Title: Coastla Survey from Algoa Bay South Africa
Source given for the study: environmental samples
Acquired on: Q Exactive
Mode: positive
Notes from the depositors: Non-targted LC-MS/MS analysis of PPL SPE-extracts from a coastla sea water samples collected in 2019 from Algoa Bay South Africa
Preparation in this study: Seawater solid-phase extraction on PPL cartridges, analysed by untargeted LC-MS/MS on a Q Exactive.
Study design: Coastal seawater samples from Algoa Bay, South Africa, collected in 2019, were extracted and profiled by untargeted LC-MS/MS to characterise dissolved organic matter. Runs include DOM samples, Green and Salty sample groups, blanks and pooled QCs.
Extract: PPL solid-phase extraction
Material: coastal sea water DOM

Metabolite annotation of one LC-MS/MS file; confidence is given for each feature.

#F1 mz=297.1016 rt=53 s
81.045 (6, C4H5N2+), 84.081 (2), 122.072 (100, C6H8N3+), 123.080 (3), 148.043 (2), 150.066 (3), 188.119 (7, C11H14N3+), 205.144 (4), 232.928 (3), 233.139 (3), 250.939 (2), 269.107 (18, C11H17N4O2S+), 297.102 (68, C12H17N4O3S+ precursor)
ID: Tentative composition C12H17N4O3S+.

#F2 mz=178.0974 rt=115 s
94.066 (14, C6H8N+), 113.964 (4), 119.061 (88, C7H7N2+), 136.087 (100, C7H10N3+), 137.071 (2), 161.071 (14, C9H9N2O+), 178.098 (36, C9H12N3O+ precursor)
ID: C9H12N3O+; most likely C9H11N3O as [M+H]+. No structure assigned.

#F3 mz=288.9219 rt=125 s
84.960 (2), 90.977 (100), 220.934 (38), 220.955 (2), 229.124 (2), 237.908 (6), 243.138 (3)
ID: No annotation.

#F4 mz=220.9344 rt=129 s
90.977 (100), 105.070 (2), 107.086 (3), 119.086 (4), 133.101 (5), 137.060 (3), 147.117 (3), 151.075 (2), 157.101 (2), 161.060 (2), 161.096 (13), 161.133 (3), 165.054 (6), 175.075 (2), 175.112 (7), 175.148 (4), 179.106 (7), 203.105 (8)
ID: Unassigned.

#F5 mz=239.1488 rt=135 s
89.060 (100, C4H9O2+), 90.977 (13), 91.055 (2), 95.049 (2), 95.086 (4, C7H11+), 105.034 (3), 105.070 (3), 107.086 (3), 119.086 (5, C9H11+), 123.081 (2), 133.086 (42), 135.081 (2), 135.116 (2), 137.060 (2), 137.095 (3), 147.081 (2), 147.117 (3), 151.097 (3), 151.112 (2), 161.096 (4), 161.132 (2), 163.075 (5), 175.112 (7), 177.112 (3), 179.069 (2), 179.106 (7), 193.087 (2), 193.123 (5), 203.106 (3), 221.080 (2), 221.118 (5), 221.154 (4)
ID: The ion is C10H23O6+. Possibly formed in the source.

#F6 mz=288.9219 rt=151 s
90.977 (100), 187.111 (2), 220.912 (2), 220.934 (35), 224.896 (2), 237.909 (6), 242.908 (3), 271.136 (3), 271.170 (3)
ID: Unknown.

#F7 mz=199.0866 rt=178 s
79.055 (1), 93.070 (1), 95.049 (1), 106.992 (1), 107.086 (1), 111.081 (1), 115.054 (2, C9H7+), 125.003 (2), 135.081 (2), 139.075 (2), 142.065 (1, C10H8N+), 153.091 (1), 158.003 (1), 163.076 (1), 170.060 (21, C11H8NO+), 181.076 (1, C12H9N2+), 181.088 (1), 182.061 (1, C12H8NO+), 199.087 (100, C12H11N2O+ precursor)
ID: Tentative composition C12H11N2O+.

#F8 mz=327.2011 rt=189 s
80.948 (7), 87.045 (4), 89.060 (100, C4H9O2+ from *CCOCCO), 104.931 (4), 133.086 (57), 177.112 (7, C8H17O4+ from *CCOCCOCCOCCO), 260.835 (5), 266.902 (5), 267.138 (5), 327.206 (9, C14H31O8+ precursor)
ID: heptaethylene glycol, OCCOCCOCCOCCOCCOCCOCCO; C14H30O8, [M+H]+. No standard was run.
Ranked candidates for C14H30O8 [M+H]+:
  heptaethylene glycol, OCCOCCOCCOCCOCCOCCOCCO: 0.96
  other: 0.04

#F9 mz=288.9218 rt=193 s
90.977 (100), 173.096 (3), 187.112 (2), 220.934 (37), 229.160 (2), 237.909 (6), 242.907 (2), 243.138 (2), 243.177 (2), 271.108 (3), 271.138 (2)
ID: No confident match or formula.

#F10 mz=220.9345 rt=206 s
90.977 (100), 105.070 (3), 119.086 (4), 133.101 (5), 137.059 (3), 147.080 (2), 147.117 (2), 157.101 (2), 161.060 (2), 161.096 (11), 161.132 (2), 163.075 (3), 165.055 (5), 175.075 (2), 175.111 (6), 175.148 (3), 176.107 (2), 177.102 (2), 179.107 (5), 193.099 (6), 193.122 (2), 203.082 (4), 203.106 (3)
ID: Not annotated.

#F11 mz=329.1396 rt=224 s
258.103 (2, C17H12N3+), 259.110 (4), 272.118 (1, C18H14N3+), 273.126 (10, C18H15N3+•), 283.110 (1), 284.118 (21, C19H14N3+), 286.133 (3), 300.113 (4), 301.145 (1), 311.129 (17, C20H15N4+), 312.112 (2), 329.139 (100, C20H17N4O+ precursor)
ID: C20H17N4O+; most likely C20H16N4O as [M+H]+. No structure assigned.
Ranked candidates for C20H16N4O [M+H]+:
  O=C1NCCCc2[nH]c3c(ccc4cnc(-c5cccnc5)cc43)c21: 0.06
  O=C1NCCc2c(-c3[nH]c4cccc5c4c3CN5)[nH]c3cccc1c23 (in silico): 0.05
  Cn1ncc2c1CCc1c-2c2c(c3c1[nH]c1ccccc13)CNC2=O: 0.04
  other: 0.85

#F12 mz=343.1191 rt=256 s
130.065 (7, C9H8N+), 161.096 (2), 183.055 (2), 208.064 (2), 249.902 (2), 259.075 (4), 271.087 (2), 272.081 (14), 273.090 (89, C17H11N3O+•), 285.090 (7), 286.100 (3), 298.098 (4, C19H12N3O+), 300.113 (64, C19H14N3O+), 314.092 (8), 325.148 (2), 326.092 (3), 343.119 (100, C20H15N4O2+ precursor)
ID: C20H15N4O2+; most likely C20H14N4O2 as [M+H]+. No structure assigned.

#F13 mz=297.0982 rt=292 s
84.960 (5), 158.928 (4), 158.976 (2), 176.938 (4), 186.923 (3), 204.933 (8), 210.053 (5), 212.069 (7), 214.918 (7), 222.944 (4), 224.081 (3), 232.928 (28), 250.939 (15), 251.093 (6, C14H11N4O+), 253.108 (12, C14H13N4O+), 256.059 (3), 279.088 (100, C15H11N4O2+), 297.098 (76, C15H13N4O3+ precursor)
ID: C15H13N4O3+; most likely C15H12N4O3 as [M+H]+. No structure assigned.
Ranked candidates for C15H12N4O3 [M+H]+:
  4-Carboxynevirapine, O=C1Nc2c(C(=O)O)ccnc2N(C2CC2)c2ncccc21: 0.47
  other: 0.53

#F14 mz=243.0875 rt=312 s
93.070 (1), 95.050 (1), 95.086 (1), 97.065 (1), 107.086 (1), 109.102 (1), 119.086 (1), 123.081 (1), 145.076 (1), 170.072 (1), 172.087 (21, C10H10N3+), 174.103 (2), 190.098 (1), 197.071 (1), 198.066 (4, C11H8N3O+), 200.082 (3, C11H10N3O+), 207.138 (1), 216.077 (20, C11H10N3O2+), 218.094 (1), 225.068 (1), 243.088 (100, C12H11N4O2+ precursor)
ID: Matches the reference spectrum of lumichrome. Formula C12H10N4O2, ion [M+H]+, structure Cc1cc2nc3[nH]c(=O)[nH]c(=O)c3nc2cc1C.

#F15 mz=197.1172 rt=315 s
81.070 (6, C6H9+), 83.050 (2), 83.086 (8, C6H11+), 85.102 (6, C6H13+), 93.070 (8, C7H9+), 95.050 (6, C6H7O+), 95.086 (8, C7H11+), 97.065 (6, C6H9O+), 105.070 (6, C8H9+), 107.086 (26, C8H11+), 109.065 (3), 109.102 (35, C8H13+), 111.081 (7, C7H11O+), 113.060 (4), 113.964 (3), 119.086 (6, C9H11+), 121.065 (5, C8H9O+), 121.101 (3), 123.081 (3), 123.117 (3), 125.096 (16, C8H13O+), 127.112 (4), 129.996 (7), 133.101 (14), 135.117 (12, C10H15+), 137.060 (6, C8H9O2+), 137.096 (16, C9H13O+), 139.075 (8, C8H11O2+), 151.075 (4, C9H11O2+), 151.112 (11, C10H15O+), 153.091 (6, C9H13O2+), 155.107 (100, C9H15O2+), 161.096 (14, C11H13O+), 179.070 (3), 179.107 (28, C11H15O2+), 197.117 (49, C11H17O3+ precursor)
ID: The ion is C11H17O3+.

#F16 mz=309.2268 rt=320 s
81.070 (9, C6H9+), 83.050 (8, C5H7O+), 93.070 (10, C7H9+), 95.049 (11, C6H7O+), 95.086 (11, C7H11+), 105.070 (9, C8H9+), 107.086 (10, C8H11+), 117.091 (100, C6H13O2+), 119.086 (8, C9H11+), 123.080 (13, C8H11O+), 131.085 (12, C10H11+), 133.102 (11), 135.080 (8), 145.101 (13), 149.096 (8, C10H13O+), 157.101 (13, C12H13+), 161.096 (11, C11H13O+), 163.075 (8), 163.111 (8, C11H15O+), 171.117 (9), 173.096 (13), 175.113 (8), 175.133 (19, C9H19O3+), 189.091 (9), 203.107 (7), 205.123 (8), 213.127 (8), 217.122 (8), 227.143 (13), 231.138 (20), 245.118 (12), 245.154 (9), 273.149 (17), 291.124 (12), 291.158 (30), 309.224 (9)
ID: C15H33O6+; most likely C15H32O6 as [M+H]+. No structure assigned.

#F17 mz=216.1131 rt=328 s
82.066 (2, C5H8N+), 92.950 (1), 97.076 (1), 98.061 (2), 119.061 (1), 151.939 (1), 163.112 (1), 171.092 (1), 175.087 (1), 181.123 (1), 188.003 (1), 188.071 (2), 197.095 (4), 198.056 (2), 198.075 (2), 198.103 (44, C12H12N3+), 216.114 (100, C12H14N3O+ precursor)
ID: C12H14N3O+; most likely C12H13N3O as [M+H]+. No structure assigned.
Ranked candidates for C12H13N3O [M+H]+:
  1-phenyl-2-(pyrimidin-2-ylamino)ethanol, OC(CNc1ncccn1)c1ccccc1: 0.34
  other: 0.66

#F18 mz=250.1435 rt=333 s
84.974 (1), 89.859 (1), 93.069 (1, C7H9+), 95.049 (1, C6H7O+), 105.064 (1), 105.070 (6, C8H9+), 108.081 (2, C7H10N+), 119.085 (2, C9H11+), 122.097 (2, C8H12N+), 127.108 (1), 136.086 (2), 145.101 (2), 149.096 (2, C10H13O+), 150.091 (9, C9H12NO+), 162.066 (2), 164.107 (2, C10H14NO+), 165.092 (2, C10H13O2+), 173.096 (2, C12H13O+), 180.138 (3, C11H18NO+), 186.136 (2), 190.097 (5), 190.122 (6), 191.107 (3, C12H15O2+), 192.102 (13, C11H14NO2+), 208.133 (22, C12H18NO2+), 210.112 (9, C11H16NO3+), 215.070 (2), 222.148 (11), 232.098 (3), 232.131 (6), 233.081 (6), 233.118 (2, C14H17O3+), 250.143 (100, C14H20NO3+ precursor)
ID: The ion is C14H20NO3+.
